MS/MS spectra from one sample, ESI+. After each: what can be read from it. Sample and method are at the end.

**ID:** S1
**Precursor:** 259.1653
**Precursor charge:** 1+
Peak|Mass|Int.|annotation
1|96.081|3|
2|100.076|4|
3|100.112|6|C6H14N+
4|111.044|5|C6H7O2+
5|114.091|100|C6H12NO+
6|128.071|10|C6H10NO2+
7|132.102|2|
8|214.144|8|C11H20NO3+
9|224.129|4|
10|242.139|14|C12H20NO4+
ID: C12H23N2O4+; most likely C12H22N2O4 as [M+H]+. No structure assigned. Likely class: Fatty Acyls. Retention time: 3.0 min.
Candidates for C12H22N2O4 [M+H]+, with the chance of each: NC(=O)CCCCC(=O)NCCCCCC(=O)O (in silico) 11%; none of these 89%

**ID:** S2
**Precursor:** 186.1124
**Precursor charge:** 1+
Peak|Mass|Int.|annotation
1|85.065|12|C5H9O+
2|93.070|8|C7H9+
3|111.081|59|C7H11O+
4|113.060|8|C6H9O2+
5|126.091|12|C7H12NO+
6|137.060|20|C8H9O2+
7|155.070|15|C8H11O3+
8|168.021|11|
9|168.102|100|C9H14NO2+
10|186.113|97|precursor
ID: Ion formula C9H16NO3+; adduct and structure open. Retention time: 2.4 min.

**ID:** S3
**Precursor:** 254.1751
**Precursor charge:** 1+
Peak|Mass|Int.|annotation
1|103.039|20|C4H7O3+
2|117.055|6|C5H9O3+
3|140.107|4|C8H14NO+
4|154.123|6|C9H16NO+
5|210.186|3|C13H24NO+
6|236.092|10|
7|236.127|4|
8|236.164|7|C14H22NO2+
9|237.123|5|
10|254.175|100|precursor
ID: Ion formula C14H24NO3+; adduct and structure open. Retention time: 2.7 min.

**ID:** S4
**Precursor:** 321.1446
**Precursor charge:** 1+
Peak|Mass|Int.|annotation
1|231.158|8|
2|243.114|4|
3|261.124|12|C14H17N2O3+
4|275.139|5|C15H19N2O3+
5|289.119|40|C15H17N2O4+
6|303.097|6|
7|303.134|21|C16H19N2O4+
8|303.172|5|
9|304.126|6|
10|321.146|100|precursor
ID: Ion formula C16H21N2O5+; adduct and structure open. Retention time: 2.7 min.

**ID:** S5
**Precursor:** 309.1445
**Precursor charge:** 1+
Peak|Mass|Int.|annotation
1|246.113|12|C14H16NO3+
2|247.145|8|C14H19N2O2+
3|263.139|9|C14H19N2O3+
4|273.123|13|C15H17N2O3+
5|274.107|11|C15H16NO4+
6|277.119|9|C14H17N2O4+
7|291.098|10|
8|291.134|44|C15H19N2O4+
9|292.116|23|
10|309.145|100|precursor
ID: Ion formula C15H21N2O5+; adduct and structure open. Retention time: 2.7 min.

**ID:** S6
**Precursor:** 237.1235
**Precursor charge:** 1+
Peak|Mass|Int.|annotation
1|120.081|11|C8H10N+
2|136.062|5|
3|166.086|13|C9H12NO2+
4|191.118|13|C11H15N2O+
5|205.097|7|C11H13N2O2+
6|219.080|8|
7|219.113|36|C12H15N2O2+
8|219.147|6|
9|220.096|10|
10|237.124|100|precursor
ID: Ion formula C12H17N2O3+; adduct and structure open. Retention time: 2.4 min.

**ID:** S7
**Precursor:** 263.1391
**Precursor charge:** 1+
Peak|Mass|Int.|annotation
1|104.053|4|
2|116.071|18|C5H10NO2+
3|120.081|15|C8H10N+
4|217.134|9|C13H17N2O+
5|219.150|3|C13H19N2O+
6|231.113|6|C13H15N2O2+
7|245.094|5|
8|245.129|60|C14H17N2O2+
9|246.112|3|C14H16NO3+
10|263.140|100|precursor
ID: Ion formula C14H19N2O3+; adduct and structure open. Retention time: 2.9 min.

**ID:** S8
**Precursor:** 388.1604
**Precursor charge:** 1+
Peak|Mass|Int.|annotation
1|243.102|29|C15H15O3+
2|289.107|55|C16H17O5+
3|307.118|55|C16H19O6+
4|317.102|49|C17H17O6+
5|325.129|28|C16H21O7+
6|335.113|82|C17H19O7+
7|335.150|28|
8|353.124|100|C17H21O8+
9|370.179|42|
10|371.134|34|C17H23O9+
ID: C17H26NO9+; most likely C17H22O9 as [M+NH4]+. No structure assigned. Likely class: Prenol lipids. Retention time: 2.9 min.

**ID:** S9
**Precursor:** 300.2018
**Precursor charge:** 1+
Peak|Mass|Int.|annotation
1|80.050|7|
2|89.060|100|C4H9O2+ (piece *CCOCCO)
3|98.060|9|
4|133.086|64|
5|177.112|15|
6|180.138|14|C11H18NO+
7|232.074|23|
8|282.097|5|
9|283.122|5|
10|283.176|46|C12H27O7+
ID: [M+NH4]+ of C12H26O7: Hexaethylene glycol, OCCOCCOCCOCCOCCOCCO. Likely class: Organooxygen compounds. Retention time: 2.4 min.
Candidates for C12H26O7 [M+NH4]+, with the chance of each: Hexaethylene glycol, OCCOCCOCCOCCOCCOCCO 91%; none of these 9%

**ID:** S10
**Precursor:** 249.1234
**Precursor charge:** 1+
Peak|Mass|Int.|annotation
1|127.075|29|C7H11O2+
2|188.094|4|
3|203.118|8|C12H15N2O+
4|216.090|7|
5|217.097|2|
6|231.076|3|
7|231.113|100|C13H15N2O2+
8|231.151|3|
9|232.097|3|
10|249.124|92|precursor
ID: Ion formula C13H17N2O3+; adduct and structure open. Retention time: 2.5 min.

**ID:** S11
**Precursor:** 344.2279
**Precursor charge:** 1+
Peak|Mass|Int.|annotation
1|89.060|100|C4H9O2+
2|133.086|72|
3|177.112|15|C8H17O4+
4|239.149|4|
5|283.175|4|
6|291.123|4|
7|309.097|5|
8|309.134|4|
9|327.108|4|
10|327.201|36|C14H31O8+
ID: [M+NH4]+ of C14H30O8: heptaethylene glycol, OCCOCCOCCOCCOCCOCCOCCO, or an isomer much like it. Retention time: 2.9 min.
Candidates for C14H30O8 [M+NH4]+, with the chance of each: heptaethylene glycol, OCCOCCOCCOCCOCCOCCOCCO 15%; none of these 85%

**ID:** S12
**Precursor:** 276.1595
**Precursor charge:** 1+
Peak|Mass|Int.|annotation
1|85.065|8|C5H9O+
2|113.060|18|C6H9O2+
3|131.070|3|C6H11O3+
4|181.086|5|C10H13O3+
5|205.086|2|C12H13O3+
6|223.097|5|
7|241.108|6|
8|258.151|4|
9|259.115|3|
10|276.160|100|precursor
ID: Ion formula C16H22NO3+; adduct and structure open. Retention time: 2.7 min.

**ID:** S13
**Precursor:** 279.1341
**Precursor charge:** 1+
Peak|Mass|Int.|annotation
1|149.024|11|C8H5O3+
2|163.087|4|C9H11N2O+
3|217.134|3|C13H17N2O+
4|219.114|3|
5|233.130|4|
6|247.108|9|C13H15N2O3+
7|261.088|4|
8|261.124|22|C14H17N2O3+
9|262.107|4|C14H16NO4+
10|279.136|100|precursor
ID: Ion formula C14H19N2O4+; adduct and structure open. Retention time: 2.3 min.

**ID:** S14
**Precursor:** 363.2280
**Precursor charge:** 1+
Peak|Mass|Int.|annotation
1|114.055|45|C5H8NO2+
2|148.112|9|C10H14N+
3|149.024|6|C8H5O3+
4|150.128|11|C10H16N+
5|194.118|24|C11H16NO2+
6|250.180|41|C15H24NO2+
7|317.223|7|C19H29N2O2+
8|345.106|5|
9|345.145|11|
10|363.228|100|precursor
ID: C20H31N2O4+; most likely C20H30N2O4 as [M+H]+. No structure assigned. Retention time: 2.6 min.

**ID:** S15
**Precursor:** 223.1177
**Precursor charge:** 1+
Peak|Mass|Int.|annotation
1|87.044|5|C4H7O2+
2|89.060|6|C4H9O2+
3|103.039|100|C4H7O3+
4|103.075|2|
5|107.070|3|
6|117.055|8|C5H9O3+
7|147.065|7|C6H11O4+
8|149.024|2|
9|205.097|3|
10|205.134|5|
ID: C9H19O6+; most likely C9H18O6 as [M+H]+. No structure assigned. Likely class: Carboxylic acids and derivatives. Retention time: 2.6 min.

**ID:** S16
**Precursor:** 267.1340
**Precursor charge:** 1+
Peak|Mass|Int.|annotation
1|166.086|7|C9H12NO2+
2|179.082|7|C9H11N2O2+
3|205.134|8|C12H17N2O+
4|221.130|8|
5|231.114|15|C13H15N2O2+
6|235.108|8|C12H15N2O3+
7|249.088|9|
8|249.124|33|C13H17N2O3+
9|250.107|12|C13H16NO4+
10|267.135|100|precursor
ID: Ion formula C13H19N2O4+; adduct and structure open. Retention time: 2.3 min.

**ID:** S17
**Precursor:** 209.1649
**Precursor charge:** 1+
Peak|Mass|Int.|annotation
1|82.065|12|C5H8N+
2|83.086|15|C6H11+
3|100.112|64|C6H14N+
4|110.060|12|C6H8NO+
5|139.087|16|C7H11N2O+
6|164.107|39|C10H14NO+
7|191.082|17|
8|191.118|22|
9|192.101|25|
10|209.165|100|precursor
ID: Ion formula C12H21N2O+; adduct and structure open. Retention time: 2.8 min.

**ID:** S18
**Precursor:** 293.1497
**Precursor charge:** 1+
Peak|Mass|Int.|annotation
1|136.076|2|C8H10NO+
2|231.114|3|
3|231.149|3|C14H19N2O+
4|247.109|3|C13H15N2O3+
5|247.145|5|C14H19N2O2+
6|257.129|3|C15H17N2O2+
7|261.124|3|C14H17N2O3+
8|275.103|7|
9|275.139|15|C15H19N2O3+
10|293.151|100|precursor
ID: Ion formula C15H21N2O4+; adduct and structure open. Retention time: 2.3 min.

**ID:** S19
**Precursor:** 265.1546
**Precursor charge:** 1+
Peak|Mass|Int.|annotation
1|203.119|4|C12H15N2O+
2|219.115|6|
3|219.150|14|C13H19N2O+
4|229.135|2|
5|237.124|7|C12H17N2O3+
6|247.108|17|
7|247.144|54|C14H19N2O2+
8|248.090|2|
9|248.128|3|C14H18NO3+
10|265.155|100|precursor
ID: Ion formula C14H21N2O3+; adduct and structure open. Retention time: 2.9 min.

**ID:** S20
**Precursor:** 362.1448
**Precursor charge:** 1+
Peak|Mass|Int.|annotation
1|110.060|24|C6H8NO+
2|138.055|44|C7H8NO2+
3|156.066|100|C7H10NO3+
4|174.076|65|C7H12NO4+
5|216.087|97|C9H14NO5+
6|224.092|24|C11H14NO4+
7|242.102|28|C11H16NO5+
8|302.124|46|C13H20NO7+
9|309.097|34|C15H17O7+
10|327.108|32|C15H19O8+
ID: Ion formula C15H24NO9+; adduct and structure open. Retention time: 2.7 min.

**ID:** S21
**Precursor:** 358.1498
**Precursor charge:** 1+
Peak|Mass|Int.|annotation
1|89.060|58|C4H9O2+
2|103.039|88|C4H7O3+
3|133.086|48|
4|259.097|38|C15H15O4+
5|277.107|52|C15H17O5+
6|295.118|33|C15H19O6+
7|305.103|68|C16H17O6+
8|305.139|32|
9|323.113|100|C16H19O7+
10|341.124|66|C16H21O8+
ID: Ion formula C16H24NO8+; adduct and structure open. Retention time: 3.0 min.

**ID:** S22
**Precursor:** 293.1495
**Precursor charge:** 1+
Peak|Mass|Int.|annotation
1|122.060|3|C7H8NO+
2|167.082|4|C8H11N2O2+
3|206.118|16|C12H16NO2+
4|243.113|3|C14H15N2O2+
5|247.144|9|C14H19N2O2+
6|261.123|7|C14H17N2O3+
7|275.103|8|
8|275.139|23|C15H19N2O3+
9|276.124|5|C15H18NO4+
10|293.150|100|precursor
ID: Ion formula C15H21N2O4+; adduct and structure open. Retention time: 2.9 min.
Candidates for C15H20N2O4 [M+H]+, with the chance of each: Epiderstatin, CC1CC(C)C(O)=NC1=CC(=O)CC1CC(=O)N=C(O)C1 6%; Bripiodionen, CC(C)C1OC(=C2C(=O)C(CC(N)=O)N=C2O)C=CC1C 5%; none of these 89%

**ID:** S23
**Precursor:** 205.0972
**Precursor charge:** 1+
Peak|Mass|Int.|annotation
1|118.065|8|C8H8N+
2|132.081|4|C9H10N+
3|144.081|13|C10H10N+
4|146.060|75|C9H8NO+
5|159.092|8|C10H11N2+
6|160.076|1|C10H10NO+
7|170.060|4|C11H8NO+
8|187.123|1|
9|188.071|100|C11H10NO2+
10|205.097|17|precursor
ID: Neutral formula C11H12N2O2 ([M+H]+); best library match Tryptophan, SMILES NC(Cc1c[nH]c2ccccc12)C(=O)O. Ambiguous: O=C(O)CNCc1c[nH]c2ccccc12 fits too. Class: Organoheterocyclic compounds / Indoles and derivatives. Retention time: 2.5 min.

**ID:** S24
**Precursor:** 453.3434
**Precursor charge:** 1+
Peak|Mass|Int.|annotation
1|100.112|30|C6H14N+
2|209.165|20|C12H21N2O+
3|227.176|100|C12H23N2O2+
ID: Ion formula C24H45N4O4+; adduct and structure open. Retention time: 2.9 min.

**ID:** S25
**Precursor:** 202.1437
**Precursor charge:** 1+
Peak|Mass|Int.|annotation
1|81.070|56|C6H9+
2|93.070|41|C7H9+
3|121.101|100|
4|123.117|35|C9H15+
5|148.112|46|C10H14N+
6|149.096|60|C10H13O+
7|166.123|58|C10H16NO+
8|167.107|35|C10H15O2+
9|184.133|51|C10H18NO2+
10|202.144|100|precursor
ID: C10H20NO3+; most likely C10H19NO3 as [M+H]+. No structure assigned. Retention time: 2.8 min.

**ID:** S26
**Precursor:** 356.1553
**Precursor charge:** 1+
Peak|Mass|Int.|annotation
1|85.029|30|C4H5O2+
2|111.044|26|C6H7O2+
3|117.055|100|C5H9O3+
4|127.039|48|C6H7O3+
5|135.065|37|C5H11O4+
6|187.060|63|C8H11O5+
7|205.071|51|C8H13O6+
8|321.100|32|
9|338.124|24|
10|339.110|38|
ID: C13H26NO10+; most likely C13H22O10 as [M+NH4]+. No structure assigned. Likely class: Glycerolipids. Retention time: 2.5 min.

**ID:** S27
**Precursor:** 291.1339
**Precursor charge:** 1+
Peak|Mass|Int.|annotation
1|229.134|6|C14H17N2O+
2|231.114|8|C13H15N2O2+
3|245.130|13|C14H17N2O2+
4|246.112|5|C14H16NO3+
5|259.108|6|C14H15N2O3+
6|273.088|6|
7|273.123|28|C15H17N2O3+
8|273.160|5|
9|274.108|6|C15H16NO4+
10|291.135|100|precursor
ID: Ion formula C15H19N2O4+; adduct and structure open. Retention time: 2.8 min.

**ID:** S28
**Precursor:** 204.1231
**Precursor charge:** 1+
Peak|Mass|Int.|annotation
1|88.076|14|
2|97.065|15|C6H9O+
3|111.068|9|
4|126.091|100|
5|128.107|10|
6|129.091|26|C7H13O2+
7|154.086|83|C8H12NO2+
8|158.118|16|C8H16NO2+
9|169.086|11|C9H13O3+
10|204.123|41|precursor
ID: Ion formula C9H18NO4+; adduct and structure open. Retention time: 2.3 min.

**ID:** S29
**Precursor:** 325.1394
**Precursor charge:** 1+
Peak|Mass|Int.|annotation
1|136.076|48|C8H10NO+
2|140.071|27|C7H10NO2+
3|153.102|31|C8H13N2O+
4|218.118|19|C13H16NO2+
5|262.107|18|C14H16NO4+
6|278.139|20|
7|279.135|19|C14H19N2O4+
8|307.129|63|C15H19N2O5+
9|308.115|28|
10|325.140|100|precursor
ID: Ion formula C15H21N2O6+; adduct and structure open. Retention time: 2.6 min.

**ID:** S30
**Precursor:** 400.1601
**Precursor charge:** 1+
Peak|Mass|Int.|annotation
1|273.112|31|C16H17O4+
2|301.108|48|C17H17O5+
3|319.118|61|C17H19O6+
4|329.102|30|C18H17O6+
5|337.130|25|
6|347.113|75|C18H19O7+
7|347.150|28|
8|365.086|29|
9|365.124|100|C18H21O8+
10|383.135|64|
ID: C18H26NO9+; most likely C18H22O9 as [M+NH4]+. No structure assigned. Retention time: 2.8 min.

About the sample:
Source given for the study: Ocean Environmental Samples
Instrument: Q Exactive
Study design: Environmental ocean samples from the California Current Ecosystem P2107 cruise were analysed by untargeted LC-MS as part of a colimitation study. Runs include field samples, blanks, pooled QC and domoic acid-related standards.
Method: Q Exactive
Dataset: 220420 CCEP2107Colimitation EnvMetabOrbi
Tags: Ocean
Accession: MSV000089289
